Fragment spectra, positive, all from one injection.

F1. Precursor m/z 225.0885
109.0051=10[C2H6O3P+ loss of C6H12O2]  136.9997=100[C3H6O4P+ loss of C5H12O]  151.0153=7[C4H8O4P+ loss of C4H10O]  165.0310=48[C5H10O4P+ loss of C3H8O]  179.0465=4  193.0623=26[C7H14O4P+ loss of CH4O]  197.0571=2  225.0884=4[precursor]
Annotation: Likely formula C8H17O5P ([M+H]+, ion C8H18O5P+). Class: Organic phosphonic acids and derivatives. Confidence 0.99. Elutes at 4.9 min.
Structure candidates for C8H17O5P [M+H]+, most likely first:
- methyl 3-diethoxyphosphorylpropanoate, CCOP(=O)(CCC(=O)OC)OCC, p=0.17
- 1-diethoxyphosphoryl-3-methoxypropan-2-one, CCOP(=O)(CC(=O)COC)OCC, p=0.06
- other, p=0.77

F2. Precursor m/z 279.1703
80.9485=61  81.0707=3  86.0970=100[C5H12N+ loss of C10H11NO3]  90.9771=5  95.0499=3  120.0812=7[C8H10N+ loss of C7H13NO3]  137.0956=2  149.0235=14[C8H5O3+ loss of C7H18N2]  166.0867=9[C9H12NO2+ loss of C6H11NO]  173.0967=3  173.1329=3  219.0571=11  220.9356=2  279.1672=5
Annotation: Likely formula C15H22N2O3 ([M+H]+, ion C15H23N2O3+). Class: Carboxylic acids and derivatives. Confidence 0.96. Elutes at 4.1 min.
Structure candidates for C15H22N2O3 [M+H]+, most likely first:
- H-Leu-Phe-OH, CC(C)CC(N)C(=O)NC(Cc1ccccc1)C(=O)O, p=0.20
- H-Ile-Phe, CCC(C)C(N)C(=O)NC(Cc1ccccc1)C(=O)O, p=0.12
- other, p=0.68

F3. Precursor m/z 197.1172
91.0547=6[C7H7+ loss of C4H10O3]  93.0704=13[C7H9+ loss of C4H8O3]  95.0496=4[C6H7O+ loss of C5H10O2]  105.0702=8[C8H9+ loss of C3H8O3]  107.0859=41[C8H11+ loss of C3H6O3]  109.0651=3[C7H9O+ loss of C4H8O2]  109.1016=4[C8H13+ loss of C3H4O3]  119.0857=5[C9H11+ loss of C2H6O3]  121.0648=4[C8H9O+ loss of C3H8O2]  123.0443=2[C7H7O2+ loss of C4H10O]  133.1013=41[C10H13+ loss of CH2O2 + H2O]  135.1169=59[C10H15+ loss of CH2O3]  137.0597=2[C8H9O2+ loss of C3H8O]  137.0961=5[C9H13O+ loss of C2H4O2]  151.1117=5[C10H15O+ loss of CH2O2]  161.0961=31[C11H13O+ loss of 2 H2O]  179.1066=100[C11H15O2+ loss of H2O]  197.1172=78[precursor]
Annotation: [M+H]+ of Loliolide (C11H16O3); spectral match. CC1(C)CC(O)CC2(C)OC(=O)C=C12. (Organoheterocyclic compounds > Benzofurans). Elutes at 4.9 min.

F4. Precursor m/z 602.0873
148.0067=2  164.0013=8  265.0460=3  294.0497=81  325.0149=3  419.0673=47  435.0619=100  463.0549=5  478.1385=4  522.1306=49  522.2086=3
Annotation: Unknown. Elutes at 4.6 min.

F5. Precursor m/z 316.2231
86.0970=81[C5H12N+]  132.1021=4  157.1336=100[C8H17N2O+ loss of C7H13NO3]  185.1284=21[C9H17N2O2+ loss of C6H13NO2]
Annotation: Likely formula C15H29N3O4 ([M+H]+, ion C15H30N3O4+). Confidence 1.00. Elutes at 4.1 min.
Structure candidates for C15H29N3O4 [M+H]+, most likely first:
- Ala-Ile-Ile, CCC(C)C(NC(=O)C(NC(=O)C(C)N)C(C)CC)C(=O)O, p=0.08
- Ala-Ile-Leu, CCC(C)C(NC(=O)C(C)N)C(=O)NC(CC(C)C)C(=O)O, p=0.06
- Ala-Leu-Ile, CCC(C)C(NC(=O)C(CC(C)C)NC(=O)C(C)N)C(=O)O, p=0.05
- Ala-Leu-Leu, CC(C)CC(NC(=O)C(CC(C)C)NC(=O)C(C)N)C(=O)O, p=0.03
- other, p=0.78

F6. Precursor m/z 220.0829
88.0221=1  116.0529=2  132.0555=1[C7H6N3+ loss of C2H4N2O2]  133.0376=1  134.0712=1[C7H8N3+ loss of C2H2N2O2]  135.0554=1[C7H7N2O+ loss of C2H3N3O]  146.0691=1  157.0510=1[C8H5N4+ loss of CH5NO2]  159.0665=5[C8H7N4+ loss of CH3NO2]  160.0507=2[C8H6N3O+ loss of CH4N2O]  164.0573=3[C6H6N5O+ from *c1cnc2[nH]c(N)nc(=O)c2n1]  165.0767=1[C7H9N4O+ loss of C2HNO]  175.0614=6[C8H7N4O+ loss of CH3NO]  177.0772=5[C8H9N4O+ loss of HNCO]  178.0725=3[C7H8N5O+ loss of C2H2O]  185.0457=8[C9H5N4O+ loss of H2O + NH3]  192.0878=11[C8H10N5O+ loss of CO]  193.0720=2[C8H9N4O2+ loss of HCN]  202.0723=20[C9H8N5O+ loss of H2O]  203.0557=2[C9H7N4O2+ loss of NH3]  209.8167=1  220.0827=100[precursor]
Annotation: Level 2: C9H9N5O2 | [M+H]+ | CCC(=O)c1cnc2[nH]c(N)nc(=O)c2n1. Elutes at 3.3 min.

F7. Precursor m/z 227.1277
81.0705=8[C6H9+ loss of C6H10O4]  83.0861=16[C6H11+ loss of C6H8O4]  90.9772=69  91.0547=21[C7H7+ loss of C5H12O4]  93.0704=11[C7H9+ loss of C5H10O4]  95.0496=34[C6H7O+ loss of C6H12O3]  101.0237=7[C4H5O3+ loss of C8H14O]  107.0859=43[C8H11+ loss of C4H8O4]  109.0651=25[C7H9O+ loss of C5H10O3]  109.1013=10[C8H13+ loss of C4H6O4]  111.0808=100[C7H11O+ loss of C5H8O3]  119.0342=8[C4H7O4+ loss of C8H12]  125.0963=15[C8H13O+ loss of C4H6O3]  135.0805=14[C9H11O+ loss of C3H8O3]  137.0598=9[C8H9O2+ loss of C4H10O2]  149.0966=11[C10H13O+ loss of C2H6O3]  151.0758=8[C9H11O2+ loss of C3H8O2]  153.0911=76[C9H13O2+ loss of C3H6O2]  155.0703=12[C8H11O3+ loss of C4H8O]  169.0860=87[C9H13O3+ loss of C3H6O]  185.1169=18[C10H17O3+ loss of C2H2O]  195.1016=68[C11H15O3+ loss of CH4O]
Annotation: Composition C12H19O4+; not identified further. Class: Keto acids and derivatives. Confidence 1.00. Elutes at 5.5 min.

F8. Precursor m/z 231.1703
84.9603=6  86.0970=92[C5H12N+ loss of C6H11NO3]  105.9457=2  129.1030=2  132.1021=100[C6H14NO2+ loss of C5H9NO]  143.0848=2  157.1010=2  171.1166=3  174.9000=3  185.0962=3  185.1325=3  185.1647=24[C10H21N2O+ loss of CH2O2]  189.1274=2  192.9102=6  213.1269=3  231.1703=73[precursor]
Annotation: Likely formula C11H22N2O3 ([M+H]+, ion C11H23N2O3+). Class: Carboxylic acids and derivatives. Confidence 0.98. Elutes at 2.8 min.
Structure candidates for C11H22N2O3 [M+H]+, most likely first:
- Valylleucine, CC(C)CC(NC(=O)C(N)C(C)C)C(=O)O, p=0.06
- ValylIsoleucine, CCC(C)C(NC(=O)C(N)C(C)C)C(=O)O, p=0.06
- other, p=0.88

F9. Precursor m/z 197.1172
81.0705=6[C6H9+ loss of C5H8O3]  91.0546=7[C7H7+ loss of C4H10O3]  93.0703=14[C7H9+ loss of C4H8O3]  95.0496=5[C6H7O+ loss of C5H10O2]  95.0859=3[C7H11+ loss of C4H6O3]  97.0657=2  105.0702=8[C8H9+ loss of C3H8O3]  107.0859=45[C8H11+ loss of C3H6O3]  109.0652=5[C7H9O+ loss of C4H8O2]  109.1015=6[C8H13+ loss of C3H4O3]  119.0860=6[C9H11+ loss of C2H6O3]  121.0651=5[C8H9O+ loss of C3H8O2]  123.0443=2[C7H7O2+ loss of C4H10O]  123.0808=3[C8H11O+ loss of C3H6O2]  133.1013=51[C10H13+ loss of CH2O2 + H2O]  135.1168=58[C10H15+ loss of CH2O3]  137.0599=5[C8H9O2+ loss of C3H8O]  137.0964=8[C9H13O+ loss of C2H4O2]  151.1116=6[C10H15O+ loss of CH2O2]  161.0960=31[C11H13O+ loss of 2 H2O]  179.1066=100[C11H15O2+ loss of H2O]  197.1174=67[precursor]
Annotation: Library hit: Loliolide; C11H16O3; [M+H]+; CC1(C)CC(O)CC2(C)OC(=O)C=C12. Class: Organoheterocyclic compounds > Benzofurans. Elutes at 4.6 min.

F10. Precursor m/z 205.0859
84.9601=6  105.0698=11[C8H9+ loss of C4H4O3]  109.0644=3[C7H9O+ loss of C5H4O2]  119.0854=4[C9H11+ loss of C3H2O3]  121.1005=3[C9H13+ loss of C3O3]  131.0853=5[C10H11+ loss of C2H2O3]  133.0650=21[C9H9O+ loss of C3H4O2]  145.1006=10  146.0597=3  147.1165=4  149.0233=5[C8H5O3+ loss of C4H8]  149.0955=4[C10H13O+ loss of C2O2]  159.0802=4[C11H11O+ loss of CH2O2]  159.1163=8  161.0594=28[C10H9O2+ loss of C2H4O]  163.1115=4  166.9088=4  169.1156=3  177.0889=3  187.1108=7  188.0709=4  205.0851=100[precursor]
Annotation: Composition C12H13O3+; not identified further. Confidence 1.00. Elutes at 4.4 min.

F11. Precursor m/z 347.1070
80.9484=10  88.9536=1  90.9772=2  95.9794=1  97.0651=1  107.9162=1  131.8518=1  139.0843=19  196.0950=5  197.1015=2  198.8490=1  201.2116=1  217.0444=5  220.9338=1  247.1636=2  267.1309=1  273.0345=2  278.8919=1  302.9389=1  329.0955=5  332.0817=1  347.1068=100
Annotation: No confident match or formula. Elutes at 4.7 min.

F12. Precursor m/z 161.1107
88.0221=80[C3H6NS+ loss of C4H11N]  105.0702=3  116.0531=100[C5H10NS+ loss of C2H7N]  119.0856=2  133.1010=3  161.1104=11[precursor]
Annotation: Likely formula C7H16N2S ([M+H]+, ion C7H17N2S+). Class: Thioureas. Confidence 0.97. Elutes at 5.5 min.
Structure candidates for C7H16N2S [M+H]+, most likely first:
- 1,1-diethyl-3,3-dimethylthiourea, CCN(CC)C(=S)N(C)C, p=0.27
- other, p=0.73

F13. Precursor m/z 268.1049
86.0353=21  118.0611=2  125.0711=6[C6H9N2O+ loss of C4H5N3O3]  141.0657=34[C6H9N2O2+ loss of C4H5N3O2]  150.0664=3  168.0766=26[C7H10N3O2+ loss of C3H4N2O2]  169.0607=61[C7H9N2O3+ loss of C3H5N3O]  193.0723=3  194.0561=2  236.0776=100[C9H10N5O3+ loss of CH4O]  268.1048=85[precursor]
Annotation: Likely formula C10H13N5O4 ([M+H]+, ion C10H14N5O4+). Class: Diazines. Confidence 0.98. Elutes at 4.0 min.

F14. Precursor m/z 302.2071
86.0970=20[C5H12N+]  132.1019=8[C6H14NO2+ loss of C8H14N2O2]  143.1179=100[C7H15N2O+ loss of C7H13NO3]  157.1337=10[C8H17N2O+ loss of C6H11NO3]  171.1128=29[C8H15N2O2+ loss of C6H13NO2]  185.1288=3  231.1707=3
Annotation: Likely formula C14H27N3O4 ([M+H]+, ion C14H28N3O4+). Confidence 1.00. Elutes at 3.5 min.
Structure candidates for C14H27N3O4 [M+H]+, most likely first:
- Ala-Val-Leu, CC(C)CC(NC(=O)C(NC(=O)C(C)N)C(C)C)C(=O)O, p=0.09
- Ala-Val-Ile, CCC(C)C(NC(=O)C(NC(=O)C(C)N)C(C)C)C(=O)O, p=0.06
- other, p=0.85

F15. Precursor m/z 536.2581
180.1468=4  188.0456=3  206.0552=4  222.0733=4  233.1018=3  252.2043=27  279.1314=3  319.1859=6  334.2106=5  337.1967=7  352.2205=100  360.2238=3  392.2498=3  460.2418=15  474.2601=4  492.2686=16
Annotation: Not annotated. Elutes at 2.8 min.

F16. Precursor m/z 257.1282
80.9483=2  108.0811=12[C7H10N+ loss of C8H7NO2]  162.0550=16[C9H8NO2+ loss of C6H9N]  177.1899=1  200.0715=2[C12H10NO2+ loss of C3H7N]  212.0710=1[C13H10NO2+ loss of C2H7N]  214.0850=1  226.0867=1[C14H12NO2+ loss of CH5N]  228.1015=4[C14H14NO2+ loss of CH3N]  240.1005=1  242.1048=4[C14H14N2O2+•]  257.1283=100[precursor]
Annotation: Composition C15H17N2O2+; not identified further. Confidence 0.99. Elutes at 3.5 min.

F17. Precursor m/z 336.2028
97.0763=4  114.1028=67[C5H12N3+]  115.0866=6[C5H11N2O+]  121.0649=19[C8H9O+]  131.1292=100[C5H15N4+]  139.0866=4[C7H11N2O+ loss of C9H15N3O2]  140.0706=6[C7H10NO2+ loss of C9H16N4O]  140.0817=3  141.0657=6[C6H9N2O2+ loss of C10H17N3O]  157.0970=2  157.1077=2  182.0923=26[C8H12N3O2+ loss of C8H14N2O]  199.1189=91[C8H15N4O2+ loss of C8H11NO]  206.0804=2  276.1699=5  277.1542=6[C15H21N2O3+ loss of CH5N3]  319.1763=2  336.2029=88[precursor]
Annotation: Likely formula C16H25N5O3 ([M+H]+, ion C16H26N5O3+). Confidence 0.97. Elutes at 3.0 min.
Structure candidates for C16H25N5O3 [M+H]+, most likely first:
- N=C(N)NCCCCNC(=O)CC(=O)NCCc1ccc(O)cc1 (in silico), p=0.18
- other, p=0.82

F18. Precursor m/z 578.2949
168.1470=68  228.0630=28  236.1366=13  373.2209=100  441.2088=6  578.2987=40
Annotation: Unknown. Elutes at 4.2 min.

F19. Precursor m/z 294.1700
159.0440=12[C10H7O2+ loss of C6H17NO2]  191.0702=4  235.0964=100[C13H15O4+ loss of C3H9N]  294.1699=14[precursor]
Annotation: Composition C16H24NO4+; not identified further. Confidence 0.94. Elutes at 4.5 min.

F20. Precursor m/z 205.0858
79.0548=1  84.9603=2  91.0549=1  104.0524=1  105.0702=7[C8H9+ loss of C4H4O3]  127.1232=3  131.0857=2[C10H11+ loss of C2H2O3]  132.0477=2  133.0648=19[C9H9O+ loss of C3H4O2]  135.0802=1[C9H11O+ loss of C3H2O2]  145.1006=2  149.0227=1  159.0804=1[C11H11O+ loss of CH2O2]  159.1171=2  161.0596=28[C10H9O2+ loss of C2H4O]  161.0956=1  163.1118=2  169.1159=1  187.0757=1  187.1119=2  197.1797=1  205.0857=100[precursor]
Annotation: Composition C12H13O3+; not identified further. Confidence 1.00. Elutes at 4.1 min.

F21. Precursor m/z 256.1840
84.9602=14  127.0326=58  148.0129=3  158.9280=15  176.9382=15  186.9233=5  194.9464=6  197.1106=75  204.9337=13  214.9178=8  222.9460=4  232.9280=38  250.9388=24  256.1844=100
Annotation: No annotation. Elutes at 3.0 min.

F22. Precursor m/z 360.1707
86.0970=11[C5H12N+]  183.1134=2  201.1239=2  229.1189=2  247.1290=2  274.0857=5[C18H12NO2+ loss of C4H10N2]  289.0970=100[C18H13N2O2+ loss of C4H9N]  343.1440=74[C22H19N2O2+ loss of NH3]  360.1703=31[precursor]
Annotation: Best ion formula, uncertain: C22H22N3O2+. Confidence 0.74. Elutes at 4.1 min.

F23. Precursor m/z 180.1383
107.0494=100[C7H7O+ loss of C4H11N]  120.0809=4  124.0758=12[C7H10NO+ loss of C4H8]  180.1381=15[precursor]
Annotation: Composition C11H18NO+; not identified further. Confidence 1.00. Elutes at 3.2 min.

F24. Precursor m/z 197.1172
81.0704=4[C6H9+ loss of C5H8O3]  93.0702=5[C7H9+ loss of C4H8O3]  95.0495=5[C6H7O+ loss of C5H10O2]  95.0858=5[C7H11+ loss of C4H6O3]  105.0704=5[C8H9+ loss of C3H8O3]  107.0859=14[C8H11+ loss of C3H6O3]  109.0650=3  109.1015=100[C8H13+ loss of C3H4O3]  119.0860=3  121.0653=3  123.0804=2  123.1171=3  127.1118=16[C8H15O+ loss of C3H2O2]  133.1012=12[C10H13+ loss of CH2O2 + H2O]  135.1170=16[C10H15+ loss of CH2O3]  137.0960=9[C9H13O+ loss of C2H4O2]  151.1117=2  155.1068=8[C9H15O2+ loss of C2H2O]  161.0961=10[C11H13O+ loss of 2 H2O]  179.1065=37[C11H15O2+ loss of H2O]  197.1175=25[precursor]
Annotation: Composition C11H17O3+; not identified further. Confidence 0.99. Elutes at 5.2 min.

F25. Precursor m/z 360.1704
86.0969=7[C5H12N+]  274.0868=6[C18H12NO2+ loss of C4H10N2]  289.0969=100[C18H13N2O2+ loss of C4H9N]  343.1438=74[C22H19N2O2+ loss of NH3]  360.1707=31[precursor]
Annotation: Best ion formula, uncertain: C22H22N3O2+. Confidence 0.74. Elutes at 4.1 min.

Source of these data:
Source given for the study: environmental samples
Instrument: Q Exactive
Preparation in this study: Seawater solid-phase extraction on PPL cartridges, analysed by untargeted LC-MS/MS on a Q Exactive.
Sample: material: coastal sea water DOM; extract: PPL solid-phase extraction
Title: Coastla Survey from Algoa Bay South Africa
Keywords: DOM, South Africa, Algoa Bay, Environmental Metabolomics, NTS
